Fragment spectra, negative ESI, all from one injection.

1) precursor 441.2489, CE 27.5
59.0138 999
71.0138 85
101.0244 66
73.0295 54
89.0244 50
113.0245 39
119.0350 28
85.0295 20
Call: Likely formula C23H38O8 ([M-H]-, ion C23H37O8-). Confidence 0.93.
Fragment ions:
  59.0138 = C2H3O2-
  71.0138 = C3H3O2-
  73.0295 = C3H5O2-
  89.0244 = C3H5O3-
  101.0244 = C4H5O3-

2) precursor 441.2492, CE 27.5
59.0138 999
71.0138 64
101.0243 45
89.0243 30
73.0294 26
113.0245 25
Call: Composition C23H37O8-; not identified further. Confidence 0.98.
Fragment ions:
  59.0138 = C2H3O2-
  71.0138 = C3H3O2-
  101.0243 = C4H5O3-

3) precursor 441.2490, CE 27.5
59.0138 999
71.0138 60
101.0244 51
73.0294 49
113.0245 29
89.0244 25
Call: Likely formula C23H38O8 ([M-H]-, ion C23H37O8-). Confidence 0.93.
Fragment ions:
  59.0138 = C2H3O2-
  71.0138 = C3H3O2-
  73.0294 = C3H5O2-
  101.0244 = C4H5O3-

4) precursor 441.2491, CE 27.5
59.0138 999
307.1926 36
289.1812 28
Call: Composition C23H37O8-; not identified further. Confidence 0.96.
Fragment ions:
  59.0138 = C2H3O2-

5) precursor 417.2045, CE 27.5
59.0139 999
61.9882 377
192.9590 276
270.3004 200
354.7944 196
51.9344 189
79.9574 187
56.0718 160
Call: Unknown.

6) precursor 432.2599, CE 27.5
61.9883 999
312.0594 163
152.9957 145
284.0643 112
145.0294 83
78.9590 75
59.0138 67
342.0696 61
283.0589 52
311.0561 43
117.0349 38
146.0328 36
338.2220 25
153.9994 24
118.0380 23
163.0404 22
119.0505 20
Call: Unknown.

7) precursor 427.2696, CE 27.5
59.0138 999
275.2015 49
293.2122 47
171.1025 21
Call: Composition C23H39O7-; not identified further. Confidence 0.98.
Fragment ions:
  59.0138 = C2H3O2-
  275.2015 = C18H27O2-
  293.2122 = C18H29O3-

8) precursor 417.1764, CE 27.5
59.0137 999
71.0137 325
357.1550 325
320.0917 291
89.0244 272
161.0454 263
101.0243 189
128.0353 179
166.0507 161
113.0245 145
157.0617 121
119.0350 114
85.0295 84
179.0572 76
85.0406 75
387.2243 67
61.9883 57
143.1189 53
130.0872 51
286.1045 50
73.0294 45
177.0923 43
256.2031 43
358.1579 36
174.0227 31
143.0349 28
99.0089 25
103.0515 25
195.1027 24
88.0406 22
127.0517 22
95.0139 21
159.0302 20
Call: Composition C19H29O10-; not identified further. Confidence 1.00.
Fragment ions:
  59.0137 = C2H3O2-
  71.0137 = C3H3O2-
  73.0294 = C3H5O2-
  85.0295 = C4H5O2-
  89.0244 = C3H5O3-
  101.0243 = C4H5O3-
  113.0245 = C5H5O3-
  119.0350 = C4H7O4-
  161.0454 = C6H9O5-
  177.0923 = C11H13O2-
  179.0572 = C6H11O6-
  320.0917 = C16H16O7-•
  357.1550 = C17H25O8- loss of C2H4O2

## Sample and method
Organism listed for the study: Erythrina variegata
Acquired on: Q Exactive
Data set: Reference metabolome of Erythrina variegata, several tissues, redundant spectra removed
